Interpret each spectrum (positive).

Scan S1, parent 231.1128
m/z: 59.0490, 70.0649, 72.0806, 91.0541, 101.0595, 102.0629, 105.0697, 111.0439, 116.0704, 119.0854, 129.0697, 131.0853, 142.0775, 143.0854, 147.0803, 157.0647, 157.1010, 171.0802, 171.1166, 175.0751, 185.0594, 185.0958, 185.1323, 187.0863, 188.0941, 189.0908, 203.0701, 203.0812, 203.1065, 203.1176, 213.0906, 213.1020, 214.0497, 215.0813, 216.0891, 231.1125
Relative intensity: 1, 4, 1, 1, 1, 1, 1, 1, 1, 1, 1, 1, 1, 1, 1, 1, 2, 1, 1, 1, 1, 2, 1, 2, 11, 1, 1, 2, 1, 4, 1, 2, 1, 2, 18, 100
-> The ion is C13H15N2O2+. tR 3.0 min.
Peak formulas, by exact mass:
- 59.0490: C3H7O+ (C10H8N2O lost)
- 70.0649: C4H8N+ (C9H7NO2 lost)
- 72.0806: C4H10N+ (C9H5NO2 lost)
- 91.0541: C7H7+ (C6H8N2O2 lost)
- 101.0595: C5H9O2+ (C8H6N2 lost)
- 111.0439: C6H7O2+ (C7H8N2 lost)
- 116.0704: C5H10NO2+ (C8H5N lost)
- 129.0697: C10H9+ (C3H6N2O2 lost)
- 131.0853: C10H11+ (C3H4N2O2 lost)
- 143.0854: C11H11+ (C2H4N2O2 lost)
- 157.0647: C11H9O+ (C2H6N2O lost)
- 157.1010: C12H13+ (CH2N2O2 lost)
- 171.0802: C12H11O+ (CH4N2O lost)
- 175.0751: C11H11O2+ (C2H4N2 lost)
- 185.0594: C12H9O2+ (CH6N2 lost)
- 187.0863: C11H11N2O+ (C2H4O lost)
- 188.0941: C11H12N2O+•
- 189.0908: C12H13O2+ (CH2N2 lost)
- 203.0812: C11H11N2O2+ (C2H4 lost)
- 203.1176: C12H15N2O+ (CO lost)
- 213.1020: C13H13N2O+ (H2O lost)
- 215.0813: C12H11N2O2+ (CH4 lost)
- 216.0891: C12H12N2O2+•
- 231.1125: C13H15N2O2+ precursor

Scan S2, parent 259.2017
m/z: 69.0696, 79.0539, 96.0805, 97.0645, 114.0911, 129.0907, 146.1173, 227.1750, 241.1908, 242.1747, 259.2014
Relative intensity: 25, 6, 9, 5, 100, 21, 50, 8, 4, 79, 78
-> Likely formula C13H26N2O3 ([M+H]+, ion C13H27N2O3+). Class: Fatty Acyls. tR 3.0 min.
Candidates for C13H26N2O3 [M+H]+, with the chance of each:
- methyl 6-(6-aminohexanoylamino)hexanoate, COC(=O)CCCCCNC(=O)CCCCCN (in silico) 0.14
- something else 0.86
Peak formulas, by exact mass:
- 69.0696: C5H9+ (C8H18N2O3 lost)
- 79.0539: C6H7+ (C7H20N2O3 lost)
- 96.0805: C6H10N+ (C7H17NO3 lost)
- 97.0645: C6H9O+ (C7H18N2O2 lost)
- 114.0911: C6H12NO+ (C7H15NO2 lost)
- 129.0907: C7H13O2+ (C6H14N2O lost)
- 146.1173: C7H16NO2+ (C6H11NO lost)
- 227.1750: C12H23N2O2+ (CH4O lost)
- 242.1747: C13H24NO3+ (NH3 lost)
- 259.2014: C13H27N2O3+ precursor

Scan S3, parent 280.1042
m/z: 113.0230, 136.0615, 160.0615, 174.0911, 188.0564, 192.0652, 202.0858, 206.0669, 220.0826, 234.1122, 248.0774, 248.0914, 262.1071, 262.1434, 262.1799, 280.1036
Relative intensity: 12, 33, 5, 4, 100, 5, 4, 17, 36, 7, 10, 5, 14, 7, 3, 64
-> Likely formula C11H13N5O4 ([M+H]+, ion C11H14N5O4+). Class: Carboxylic acids and derivatives. tR 3.0 min.
Candidates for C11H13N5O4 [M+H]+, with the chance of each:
- COC(=O)CC(Nc1ncnc2nc[nH]c12)C(=O)OC (in silico) 0.17
- something else 0.83
Peak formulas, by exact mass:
- 113.0230: C5H5O3+ (C6H9N5O lost)
- 136.0615: C5H6N5+ (C6H8O4 lost)
- 160.0615: C7H6N5+ (C4H8O4 lost)
- 188.0564: C8H6N5O+ (C3H8O3 lost)
- 206.0669: C8H8N5O2+ (C3H6O2 lost)
- 220.0826: C9H10N5O2+ (C2H4O2 lost)
- 248.0774: C10H10N5O3+ (CH4O lost)
- 280.1036: C11H14N5O4+ precursor

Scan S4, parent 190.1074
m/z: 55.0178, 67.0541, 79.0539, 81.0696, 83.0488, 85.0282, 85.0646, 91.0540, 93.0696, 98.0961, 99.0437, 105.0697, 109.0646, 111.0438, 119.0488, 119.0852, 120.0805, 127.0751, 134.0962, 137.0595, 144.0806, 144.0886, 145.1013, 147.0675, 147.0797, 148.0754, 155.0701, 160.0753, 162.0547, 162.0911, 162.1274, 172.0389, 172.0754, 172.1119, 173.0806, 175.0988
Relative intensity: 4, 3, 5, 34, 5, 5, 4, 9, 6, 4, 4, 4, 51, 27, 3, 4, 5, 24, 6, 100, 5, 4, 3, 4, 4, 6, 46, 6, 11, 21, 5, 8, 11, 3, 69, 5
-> The ion is C8H16NO4+. tR 3.0 min.
Peak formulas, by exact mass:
- 55.0178: C3H3O+ (C5H13NO3 lost)
- 79.0539: C6H7+ (C2H9NO4 lost)
- 81.0696: C6H9+ (C2H7NO4 lost)
- 83.0488: C5H7O+ (C3H9NO3 lost)
- 85.0282: C4H5O2+ (C4H11NO2 lost)
- 85.0646: C5H9O+ (C3H7NO3 lost)
- 91.0540: C7H7+ (CH9NO4 lost)
- 93.0696: C7H9+ (CH7NO4 lost)
- 99.0437: C5H7O2+ (C3H9NO2 lost)
- 109.0646: C7H9O+ (CH7NO3 lost)
- 111.0438: C6H7O2+ (C2H9NO2 lost)
- 127.0751: C7H11O2+ (CH5NO2 lost)
- 137.0595: C8H9O2+ (2 H2O + NH3 lost)
- 155.0701: C8H11O3+ (H2O + NH3 lost)
- 173.0806: C8H13O4+ (NH3 lost)

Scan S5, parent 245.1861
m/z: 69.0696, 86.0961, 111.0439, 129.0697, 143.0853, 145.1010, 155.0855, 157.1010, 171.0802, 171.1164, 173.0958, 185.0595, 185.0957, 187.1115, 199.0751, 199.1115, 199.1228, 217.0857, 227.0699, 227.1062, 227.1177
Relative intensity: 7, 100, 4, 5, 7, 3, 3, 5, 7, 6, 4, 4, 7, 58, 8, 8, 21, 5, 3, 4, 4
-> Likely formula C12H24N2O3 ([M+H]+, ion C12H25N2O3+). Class: Carboxylic acids and derivatives. tR 3.0 min.
Peak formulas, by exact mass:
- 69.0696: C5H9+ (C7H16N2O3 lost)
- 86.0961: C5H12N+ (C7H13NO3 lost)
- 111.0439: C6H7O2+ (C6H18N2O lost)
- 129.0697: C10H9+ (C2H16N2O3 lost)

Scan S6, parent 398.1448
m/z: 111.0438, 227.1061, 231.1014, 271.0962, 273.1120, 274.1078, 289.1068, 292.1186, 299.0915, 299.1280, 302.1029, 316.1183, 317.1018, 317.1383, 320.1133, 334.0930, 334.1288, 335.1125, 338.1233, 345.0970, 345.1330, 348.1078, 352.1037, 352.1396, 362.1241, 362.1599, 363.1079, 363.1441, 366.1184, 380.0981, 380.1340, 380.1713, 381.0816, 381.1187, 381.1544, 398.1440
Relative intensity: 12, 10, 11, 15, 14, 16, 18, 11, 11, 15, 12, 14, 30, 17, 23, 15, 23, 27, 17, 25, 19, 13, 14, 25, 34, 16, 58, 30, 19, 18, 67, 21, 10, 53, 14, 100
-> The ion is C18H24NO9+. tR 3.1 min.
Peak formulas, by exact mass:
- 111.0438: C6H7O2+
- 227.1061: C15H15O2+ (C3H9NO7 lost)
- 231.1014: C14H15O3+ (C4H9NO6 lost)
- 271.0962: C16H15O4+ (C2H9NO5 lost)
- 273.1120: C16H17O4+ (C2H7NO5 lost)
- 274.1078: C15H16NO4+ (C3H8O5 lost)
- 289.1068: C16H17O5+ (C2H7NO4 lost)
- 299.0915: C17H15O5+ (CH9NO4 lost)
- 316.1183: C17H18NO5+ (CH6O4 lost)
- 317.1018: C17H17O6+ (CH7NO3 lost)
- 320.1133: C16H18NO6+ (C2H6O3 lost)
- 334.1288: C17H20NO6+ (CH2O2 + H2O lost)
- 335.1125: C17H19O7+ (CH5NO2 lost)
- 338.1233: C16H20NO7+ (C2H4O2 lost)
- 345.0970: C18H17O7+ (2 H2O + NH3 lost)
- 348.1078: C17H18NO7+ (CH6O2 lost)
- 352.1396: C17H22NO7+ (CH2O2 lost)
- 363.1079: C18H19O8+ (H2O + NH3 lost)
- 366.1184: C17H20NO8+ (CH4O lost)
- 380.1340: C18H22NO8+ (H2O lost)
- 398.1440: C18H24NO9+ precursor

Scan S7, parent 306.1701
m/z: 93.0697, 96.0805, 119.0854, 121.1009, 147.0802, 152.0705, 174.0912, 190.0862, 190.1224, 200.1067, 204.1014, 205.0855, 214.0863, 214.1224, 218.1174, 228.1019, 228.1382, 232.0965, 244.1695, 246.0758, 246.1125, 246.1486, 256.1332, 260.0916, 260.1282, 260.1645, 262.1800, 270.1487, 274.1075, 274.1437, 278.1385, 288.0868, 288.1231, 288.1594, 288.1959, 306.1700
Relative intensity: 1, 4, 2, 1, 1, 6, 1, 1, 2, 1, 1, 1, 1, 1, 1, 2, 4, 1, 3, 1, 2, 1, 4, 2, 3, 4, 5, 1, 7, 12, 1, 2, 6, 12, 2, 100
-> The ion is C17H24NO4+. tR 3.1 min.
Peak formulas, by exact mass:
- 93.0697: C7H9+
- 96.0805: C6H10N+
- 119.0854: C9H11+ (C8H13NO4 lost)
- 121.1009: C9H13+ (C8H11NO4 lost)
- 147.0802: C10H11O+ (C7H13NO3 lost)
- 152.0705: C8H10NO2+ (C9H14O2 lost)
- 174.0912: C11H12NO+ (C6H12O3 lost)
- 190.0862: C11H12NO2+ (C6H12O2 lost)
- 190.1224: C12H16NO+ (C5H8O3 lost)
- 200.1067: C13H14NO+ (C4H10O3 lost)
- 204.1014: C12H14NO2+ (C5H10O2 lost)
- 205.0855: C12H13O3+ (C5H11NO lost)
- 214.1224: C14H16NO+ (C3H8O3 lost)
- 218.1174: C13H16NO2+ (C4H8O2 lost)
- 228.1019: C14H14NO2+ (C3H10O2 lost)
- 228.1382: C15H18NO+ (C2H6O3 lost)
- 232.0965: C13H14NO3+ (C4H10O lost)
- 244.1695: C16H22NO+ (CH2O3 lost)
- 246.1125: C14H16NO3+ (C3H8O lost)
- 246.1486: C15H20NO2+ (C2H4O2 lost)
- 256.1332: C16H18NO2+ (CH6O2 lost)
- 260.1282: C15H18NO3+ (C2H6O lost)
- 260.1645: C16H22NO2+ (CH2O2 lost)
- 262.1800: C16H24NO2+ (CO2 lost)
- 270.1487: C17H20NO2+ (2 H2O lost)
- 274.1437: C16H20NO3+ (CH4O lost)
- 278.1385: C15H20NO4+ (C2H4 lost)
- 288.1594: C17H22NO3+ (H2O lost)
- 306.1700: C17H24NO4+ precursor

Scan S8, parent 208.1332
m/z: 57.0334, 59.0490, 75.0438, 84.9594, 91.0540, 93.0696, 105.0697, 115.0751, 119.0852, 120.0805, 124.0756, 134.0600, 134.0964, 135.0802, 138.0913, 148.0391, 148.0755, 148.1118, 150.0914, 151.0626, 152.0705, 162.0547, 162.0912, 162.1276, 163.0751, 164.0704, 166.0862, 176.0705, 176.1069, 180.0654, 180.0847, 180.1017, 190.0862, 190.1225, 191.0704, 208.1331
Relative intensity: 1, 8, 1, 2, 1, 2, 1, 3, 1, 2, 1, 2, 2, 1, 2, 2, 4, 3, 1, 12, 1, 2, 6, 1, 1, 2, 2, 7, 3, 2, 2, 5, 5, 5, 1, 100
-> The ion is C12H18NO2+. tR 3.1 min.
Peak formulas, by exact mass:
- 57.0334: C3H5O+ (C9H13NO lost)
- 59.0490: C3H7O+ (C9H11NO lost)
- 75.0438: C3H7O2+ (C9H11N lost)
- 91.0540: C7H7+ (C5H11NO2 lost)
- 93.0696: C7H9+ (C5H9NO2 lost)
- 105.0697: C8H9+ (C4H9NO2 lost)
- 115.0751: C6H11O2+ (C6H7N lost)
- 119.0852: C9H11+ (C3H7NO2 lost)
- 120.0805: C8H10N+ (C4H8O2 lost)
- 124.0756: C7H10NO+ (C5H8O lost)
- 134.0600: C8H8NO+ (C4H10O lost)
- 134.0964: C9H12N+ (C3H6O2 lost)
- 135.0802: C9H11O+ (C3H7NO lost)
- 138.0913: C8H12NO+ (C4H6O lost)
- 148.0755: C9H10NO+ (C3H8O lost)
- 148.1118: C10H14N+ (C2H4O2 lost)
- 150.0914: C9H12NO+ (C3H6O lost)
- 151.0626: C8H9NO2+•
- 152.0705: C8H10NO2+ (C4H8 lost)
- 162.0912: C10H12NO+ (C2H6O lost)
- 162.1276: C11H16N+ (CH2O2 lost)
- 163.0751: C10H11O2+ (C2H7N lost)
- 164.0704: C9H10NO2+ (C3H8 lost)
- 166.0862: C9H12NO2+ (C3H6 lost)
- 176.1069: C11H14NO+ (CH4O lost)
- 180.1017: C10H14NO2+ (C2H4 lost)
- 190.1225: C12H16NO+ (H2O lost)
- 208.1331: C12H18NO2+ precursor

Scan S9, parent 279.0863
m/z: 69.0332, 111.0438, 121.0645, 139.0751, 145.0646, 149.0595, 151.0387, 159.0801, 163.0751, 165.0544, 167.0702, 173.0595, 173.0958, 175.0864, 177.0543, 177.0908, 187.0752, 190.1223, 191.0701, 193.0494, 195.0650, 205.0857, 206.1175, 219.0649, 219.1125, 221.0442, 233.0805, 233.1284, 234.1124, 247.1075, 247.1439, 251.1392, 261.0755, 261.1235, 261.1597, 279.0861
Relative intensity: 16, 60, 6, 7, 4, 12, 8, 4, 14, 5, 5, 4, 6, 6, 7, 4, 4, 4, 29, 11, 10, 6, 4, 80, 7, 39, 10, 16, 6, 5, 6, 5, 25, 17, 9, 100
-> The ion is C14H15O6+. tR 3.2 min.
Peak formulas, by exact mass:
- 69.0332: C4H5O+
- 111.0438: C6H7O2+ (C8H8O4 lost)
- 121.0645: C8H9O+ (C6H6O5 lost)
- 139.0751: C8H11O2+ (C6H4O4 lost)
- 145.0646: C10H9O+ (C4H6O5 lost)
- 149.0595: C9H9O2+ (C5H6O4 lost)
- 151.0387: C8H7O3+ (C6H8O3 lost)
- 159.0801: C11H11O+ (C3H4O5 lost)
- 163.0751: C10H11O2+ (C4H4O4 lost)
- 165.0544: C9H9O3+ (C5H6O3 lost)
- 167.0702: C9H11O3+ (C5H4O3 lost)
- 173.0595: C11H9O2+ (C3H6O4 lost)
- 173.0958: C12H13O+ (C2H2O5 lost)
- 177.0543: C10H9O3+ (C4H6O3 lost)
- 177.0908: C11H13O2+ (C3H2O4 lost)
- 187.0752: C12H11O2+ (C2H4O4 lost)
- 191.0701: C11H11O3+ (C3H4O3 lost)
- 193.0494: C10H9O4+ (C4H6O2 lost)
- 195.0650: C10H11O4+ (C4H4O2 lost)
- 205.0857: C12H13O3+ (C2H2O3 lost)
- 219.0649: C12H11O4+ (C2H4O2 lost)
- 221.0442: C11H9O5+ (C3H6O lost)
- 233.0805: C13H13O4+ (CH2O2 lost)
- 261.0755: C14H13O5+ (H2O lost)
- 279.0861: C14H15O6+ precursor

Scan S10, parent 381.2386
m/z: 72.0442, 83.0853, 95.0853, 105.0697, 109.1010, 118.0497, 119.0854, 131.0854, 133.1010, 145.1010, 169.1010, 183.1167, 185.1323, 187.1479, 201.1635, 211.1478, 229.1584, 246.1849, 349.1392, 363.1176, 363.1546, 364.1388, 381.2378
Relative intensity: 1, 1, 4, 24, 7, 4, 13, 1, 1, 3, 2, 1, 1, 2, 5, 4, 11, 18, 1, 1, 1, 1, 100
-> Best ion formula, uncertain: C20H33N2O5+. Another ion of the same compound would help confirm this. tR 3.2 min.
Peak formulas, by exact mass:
- 83.0853: C6H11+
- 95.0853: C7H11+
- 105.0697: C8H9+
- 109.1010: C8H13+
- 118.0497: C4H8NO3+
- 119.0854: C9H11+
- 131.0854: C10H11+
- 145.1010: C11H13+
- 169.1010: C13H13+
- 185.1323: C14H17+ (C6H16N2O5 lost)
- 187.1479: C14H19+ (C6H14N2O5 lost)
- 201.1635: C15H21+ (C5H12N2O5 lost)
- 229.1584: C16H21O+ (C4H12N2O4 lost)
- 246.1849: C16H24NO+ (C4H9NO4 lost)
- 381.2378: C20H33N2O5+ precursor

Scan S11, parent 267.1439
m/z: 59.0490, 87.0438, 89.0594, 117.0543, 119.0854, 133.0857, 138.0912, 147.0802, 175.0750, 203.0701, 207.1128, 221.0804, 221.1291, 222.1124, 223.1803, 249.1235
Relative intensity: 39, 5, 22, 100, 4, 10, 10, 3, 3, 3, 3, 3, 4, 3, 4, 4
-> Likely formula C11H22O7 ([M+H]+, ion C11H23O7+). Class: Carboxylic acids and derivatives. tR 3.2 min.
Peak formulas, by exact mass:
- 59.0490: C3H7O+
- 87.0438: C4H7O2+ (C7H16O5 lost)
- 89.0594: C4H9O2+ (C7H14O5 lost)
- 117.0543: C5H9O3+ (C6H14O4 lost)
- 133.0857: C6H13O3+ (C5H10O4 lost)

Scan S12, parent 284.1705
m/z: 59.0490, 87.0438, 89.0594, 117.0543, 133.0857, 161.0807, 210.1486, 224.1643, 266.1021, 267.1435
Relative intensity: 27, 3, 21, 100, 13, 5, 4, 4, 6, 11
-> Likely formula C11H22O7 ([M+NH4]+, ion C11H26NO7+). Class: Carboxylic acids and derivatives. tR 3.2 min.
Candidates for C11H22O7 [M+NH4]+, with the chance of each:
- COC(=O)COCCOCCOCCOCCO 0.19
- something else 0.81
Peak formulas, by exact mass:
- 59.0490: C3H7O+
- 89.0594: C4H9O2+ (C7H17NO5 lost)
- 117.0543: C5H9O3+ (C6H17NO4 lost)
- 133.0857: C6H13O3+ (C5H13NO4 lost)
- 267.1435: C11H23O7+ (NH3 lost)

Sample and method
Acquired on: Orbitrap Fusion Lumos
Material: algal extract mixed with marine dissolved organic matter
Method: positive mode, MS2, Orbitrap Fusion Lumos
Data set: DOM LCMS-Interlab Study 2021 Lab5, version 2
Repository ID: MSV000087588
